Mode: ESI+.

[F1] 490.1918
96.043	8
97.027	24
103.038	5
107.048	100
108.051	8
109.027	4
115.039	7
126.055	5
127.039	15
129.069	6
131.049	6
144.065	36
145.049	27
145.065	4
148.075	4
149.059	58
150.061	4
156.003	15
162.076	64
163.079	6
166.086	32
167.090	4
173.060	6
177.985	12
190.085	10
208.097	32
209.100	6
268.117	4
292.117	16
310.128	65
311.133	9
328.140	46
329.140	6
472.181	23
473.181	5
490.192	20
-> Ion C21H32NO12+, likely [M+H]+ of C21H31NO12; structure open. Estimated probability 0.98. It comes off at 99 s.
Peak assignments: 96.043: C5H6NO+ | 97.027: C5H5O2+ | 103.038: C4H7O3+ | 107.048: C7H7O+ | 115.039: C5H7O3+ | 126.055: C6H8NO2+ | 127.039: C6H7O3+ | 129.069: C10H9+ | 131.049: C9H7O+ | 144.065: C6H10NO3+ | 145.049: C6H9O4+ | 149.059: C9H9O2+ | 162.076: C6H12NO4+ | 166.086: C9H12NO2+ | 173.060: C11H9O2+ | 190.085: C11H12NO2+ | 208.097: C11H14NO3+ | 292.117: C15H18NO5+ | 310.128: C15H20NO6+ | 328.140: C15H22NO7+ | 472.181: C21H30NO11+ (H2O lost) | 490.192: C21H32NO12+ (precursor)

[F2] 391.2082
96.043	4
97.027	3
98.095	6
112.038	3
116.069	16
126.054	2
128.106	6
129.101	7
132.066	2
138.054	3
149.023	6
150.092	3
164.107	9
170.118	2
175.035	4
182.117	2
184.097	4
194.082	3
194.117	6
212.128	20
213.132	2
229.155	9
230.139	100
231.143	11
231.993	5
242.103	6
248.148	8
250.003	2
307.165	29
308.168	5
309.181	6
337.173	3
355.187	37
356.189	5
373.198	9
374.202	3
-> Ion C17H31N2O8+, likely [M+H]+ of C17H30N2O8; structure open. Class: Carboxylic acids and derivatives. Estimated probability 0.92. It comes off at 104 s.
Peak assignments: 98.095: C6H12N+ | 116.069: C5H10NO2+ | 128.106: C7H14NO+ | 129.101: C6H13N2O+ | 149.023: C8H5O3+ | 164.107: C10H14NO+ | 184.097: C9H14NO3+ | 194.117: C11H16NO2+ | 212.128: C11H18NO3+ | 230.139: C11H20NO4+ | 248.148: C11H22NO5+ | 307.165: C16H23N2O4+ (CH8O4 lost) | 309.181: C16H25N2O4+ (CH6O4 lost) | 355.187: C17H27N2O6+ (2 H2O lost) | 373.198: C17H29N2O7+ (H2O lost)
Ranked candidates for C17H30N2O8 [M+H]+: CC(C)CC(NCC(=O)C(O)C(O)C(O)CO)C(=O)N1CCCC1C(=O)O (in silico): 0.17 | CCC(C)C(NCC(=O)C(O)C(O)C(O)CO)C(=O)N1CCCC1C(=O)O (in silico): 0.03 | something else: 0.80

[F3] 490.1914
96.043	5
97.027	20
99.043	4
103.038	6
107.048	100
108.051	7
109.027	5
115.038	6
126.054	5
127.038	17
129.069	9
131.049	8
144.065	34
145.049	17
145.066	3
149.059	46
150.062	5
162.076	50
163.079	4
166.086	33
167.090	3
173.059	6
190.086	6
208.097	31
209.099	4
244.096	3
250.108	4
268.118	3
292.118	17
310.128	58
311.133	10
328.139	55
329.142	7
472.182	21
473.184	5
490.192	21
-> Ion C21H32NO12+, likely [M+H]+ of C21H31NO12; structure open. Estimated probability 0.98. It comes off at 107 s.
Peak assignments: 96.043: C5H6NO+ | 97.027: C5H5O2+ | 103.038: C4H7O3+ | 107.048: C7H7O+ | 109.027: C6H5O2+ | 115.038: C5H7O3+ | 126.054: C6H8NO2+ | 127.038: C6H7O3+ | 129.069: C10H9+ | 131.049: C9H7O+ | 144.065: C6H10NO3+ | 145.049: C6H9O4+ | 149.059: C9H9O2+ | 162.076: C6H12NO4+ | 166.086: C9H12NO2+ | 173.059: C11H9O2+ | 190.086: C11H12NO2+ | 208.097: C11H14NO3+ | 292.118: C15H18NO5+ | 310.128: C15H20NO6+ | 328.139: C15H22NO7+ | 472.182: C21H30NO11+ (H2O lost) | 490.192: C21H32NO12+ (precursor)

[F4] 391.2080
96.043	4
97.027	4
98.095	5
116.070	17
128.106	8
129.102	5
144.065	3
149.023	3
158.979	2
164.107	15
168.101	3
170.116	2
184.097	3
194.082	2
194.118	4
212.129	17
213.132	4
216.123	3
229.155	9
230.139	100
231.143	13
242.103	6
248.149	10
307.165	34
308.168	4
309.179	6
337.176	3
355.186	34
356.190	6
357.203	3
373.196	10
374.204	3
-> Ion C17H31N2O8+, likely [M+H]+ of C17H30N2O8; structure open. Class: Carboxylic acids and derivatives. Estimated probability 0.93. It comes off at 109 s.
Peak assignments: 98.095: C6H12N+ | 116.070: C5H10NO2+ | 128.106: C7H14NO+ | 129.102: C6H13N2O+ | 164.107: C10H14NO+ | 212.129: C11H18NO3+ | 229.155: C11H21N2O3+ | 230.139: C11H20NO4+ | 242.103: C11H16NO5+ | 248.149: C11H22NO5+ | 307.165: C16H23N2O4+ (CH8O4 lost) | 309.179: C16H25N2O4+ (CH6O4 lost) | 355.186: C17H27N2O6+ (2 H2O lost) | 373.196: C17H29N2O7+ (H2O lost)
Ranked candidates for C17H30N2O8 [M+H]+: CC(C)CC(NCC(=O)C(O)C(O)C(O)CO)C(=O)N1CCCC1C(=O)O (in silico): 0.17 | CCC(C)C(NCC(=O)C(O)C(O)C(O)CO)C(=O)N1CCCC1C(=O)O (in silico): 0.03 | something else: 0.80

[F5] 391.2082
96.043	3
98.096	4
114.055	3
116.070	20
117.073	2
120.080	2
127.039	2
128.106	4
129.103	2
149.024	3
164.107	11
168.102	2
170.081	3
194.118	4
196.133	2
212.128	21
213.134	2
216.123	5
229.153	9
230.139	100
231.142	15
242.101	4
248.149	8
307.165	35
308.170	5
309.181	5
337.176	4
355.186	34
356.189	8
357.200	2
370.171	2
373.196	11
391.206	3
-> Ion C17H31N2O8+, likely [M+H]+ of C17H30N2O8; structure open. Class: Carboxylic acids and derivatives. Estimated probability 0.93. It comes off at 124 s.
Peak assignments: 98.096: C6H12N+ | 116.070: C5H10NO2+ | 128.106: C7H14NO+ | 164.107: C10H14NO+ | 212.128: C11H18NO3+ | 216.123: C10H18NO4+ | 229.153: C11H21N2O3+ | 230.139: C11H20NO4+ | 242.101: C11H16NO5+ | 248.149: C11H22NO5+ | 307.165: C16H23N2O4+ (CH8O4 lost) | 309.181: C16H25N2O4+ (CH6O4 lost) | 337.176: C17H25N2O5+ (3 H2O lost) | 355.186: C17H27N2O6+ (2 H2O lost) | 373.196: C17H29N2O7+ (H2O lost) | 391.206: C17H31N2O8+ (precursor)
Ranked candidates for C17H30N2O8 [M+H]+: CC(C)CC(NCC(=O)C(O)C(O)C(O)CO)C(=O)N1CCCC1C(=O)O (in silico): 0.17 | CCC(C)C(NCC(=O)C(O)C(O)C(O)CO)C(=O)N1CCCC1C(=O)O (in silico): 0.03 | something else: 0.80

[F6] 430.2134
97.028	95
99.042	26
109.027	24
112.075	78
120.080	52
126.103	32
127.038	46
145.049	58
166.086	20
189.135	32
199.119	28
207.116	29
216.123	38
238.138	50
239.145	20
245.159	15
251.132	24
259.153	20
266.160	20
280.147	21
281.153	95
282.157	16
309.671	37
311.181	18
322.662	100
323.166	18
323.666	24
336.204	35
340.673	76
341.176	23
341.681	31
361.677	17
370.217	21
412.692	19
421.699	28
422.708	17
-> Not annotated. It comes off at 145 s.

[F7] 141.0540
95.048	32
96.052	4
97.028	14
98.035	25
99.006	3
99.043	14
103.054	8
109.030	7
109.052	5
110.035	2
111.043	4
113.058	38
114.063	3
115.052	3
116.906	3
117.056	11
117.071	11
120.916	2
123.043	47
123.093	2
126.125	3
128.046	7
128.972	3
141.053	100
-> Composition C7H9O3+; not identified further. Estimated probability 0.98. It comes off at 218 s.
Peak assignments: 95.048: C6H7O+ (CH2O2 lost) | 97.028: C5H5O2+ (C2H4O lost) | 99.006: C4H3O3+ (C3H6 lost) | 99.043: C5H7O2+ (C2H2O lost) | 109.030: C6H5O2+ (CH4O lost) | 111.043: C6H7O2+ (CH2O lost) | 113.058: C6H9O2+ (CO lost) | 123.043: C7H7O2+ (H2O lost) | 141.053: C7H9O3+ (precursor)

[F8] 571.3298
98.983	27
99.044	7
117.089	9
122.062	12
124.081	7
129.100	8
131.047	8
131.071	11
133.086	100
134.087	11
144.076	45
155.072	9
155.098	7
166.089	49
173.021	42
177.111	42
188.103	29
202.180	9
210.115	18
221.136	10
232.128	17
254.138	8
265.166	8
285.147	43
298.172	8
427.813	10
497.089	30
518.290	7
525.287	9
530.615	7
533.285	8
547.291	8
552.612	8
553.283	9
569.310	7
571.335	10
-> No confident match or formula. It comes off at 368 s.

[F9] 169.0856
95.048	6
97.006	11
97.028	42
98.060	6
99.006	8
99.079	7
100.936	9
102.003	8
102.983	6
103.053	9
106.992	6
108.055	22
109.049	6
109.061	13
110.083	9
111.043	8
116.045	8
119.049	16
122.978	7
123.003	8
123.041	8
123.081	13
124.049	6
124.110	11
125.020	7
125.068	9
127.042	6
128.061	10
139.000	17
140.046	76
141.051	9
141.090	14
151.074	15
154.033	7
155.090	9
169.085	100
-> Composition C9H13O3+; not identified further. Estimated probability 0.97. It comes off at 380 s.
Peak assignments: 95.048: C6H7O+ (C3H6O2 lost) | 97.028: C5H5O2+ (C4H8O lost) | 99.006: C4H3O3+ (C5H10 lost) | 99.079: C6H11O+ (C3H2O2 lost) | 103.053: C8H7+ (CH6O3 lost) | 111.043: C6H7O2+ (C3H6O lost) | 119.049: C8H7O+ (CH6O2 lost) | 123.081: C8H11O+ (CH2O2 lost) | 141.090: C8H13O2+ (CO lost) | 151.074: C9H11O2+ (H2O lost) | 169.085: C9H13O3+ (precursor)

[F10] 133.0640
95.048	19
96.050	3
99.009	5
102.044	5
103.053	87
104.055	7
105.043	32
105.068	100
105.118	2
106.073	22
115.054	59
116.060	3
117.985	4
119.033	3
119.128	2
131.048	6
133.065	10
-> Composition C9H9O+; not identified further. Estimated probability 0.99. It comes off at 392 s.
Peak assignments: 95.048: C6H7O+ (C3H2 lost) | 103.053: C8H7+ (CH2O lost) | 105.068: C8H9+ (CO lost) | 115.054: C9H7+ (H2O lost) | 133.065: C9H9O+ (precursor)
Ranked candidates for C9H8O [M+H]+: 2H-1-Benzopyran, C1=Cc2ccccc2OC1: 0.17 | 4-prop-2-ynylphenol, C#CCc1ccc(O)cc1: 0.08 | something else: 0.75

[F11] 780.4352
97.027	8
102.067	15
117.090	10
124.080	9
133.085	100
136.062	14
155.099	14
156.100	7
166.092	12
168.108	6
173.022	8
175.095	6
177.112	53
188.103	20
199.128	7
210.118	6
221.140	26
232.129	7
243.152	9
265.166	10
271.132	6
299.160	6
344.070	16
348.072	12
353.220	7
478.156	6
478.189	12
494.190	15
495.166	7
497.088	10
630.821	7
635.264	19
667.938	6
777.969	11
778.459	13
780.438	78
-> Unknown. It comes off at 395 s.

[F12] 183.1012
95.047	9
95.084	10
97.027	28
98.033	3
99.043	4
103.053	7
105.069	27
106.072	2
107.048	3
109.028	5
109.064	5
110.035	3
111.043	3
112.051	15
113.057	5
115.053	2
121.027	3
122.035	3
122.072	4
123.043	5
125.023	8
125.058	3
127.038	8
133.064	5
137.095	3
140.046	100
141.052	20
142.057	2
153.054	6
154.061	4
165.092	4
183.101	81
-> Ion C10H15O3+, likely [M+H]+ of C10H14O3; structure open. Class: Pyrans. Estimated probability 0.99. It comes off at 424 s.
Peak assignments: 95.047: C6H7O+ (C4H8O2 lost) | 95.084: C7H11+ (C3H4O3 lost) | 97.027: C5H5O2+ (C5H10O lost) | 103.053: C8H7+ (C2H8O3 lost) | 105.069: C8H9+ (C2H6O3 lost) | 109.028: C6H5O2+ (C4H10O lost) | 109.064: C7H9O+ (C3H6O2 lost) | 123.043: C7H7O2+ (C3H8O lost) | 125.023: C6H5O3+ (C4H10 lost) | 127.038: C6H7O3+ (C4H8 lost) | 133.064: C9H9O+ (CH6O2 lost) | 153.054: C8H9O3+ (C2H6 lost) | 165.092: C10H13O2+ (H2O lost) | 183.101: C10H15O3+ (precursor)

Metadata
Organism or sample type: Photorhabdus or Xenorhabdus
Acquired on: impact
Preparation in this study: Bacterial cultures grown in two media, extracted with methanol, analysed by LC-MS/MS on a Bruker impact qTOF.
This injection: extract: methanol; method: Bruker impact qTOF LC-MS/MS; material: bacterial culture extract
Title: PhotoXeno Thai screen
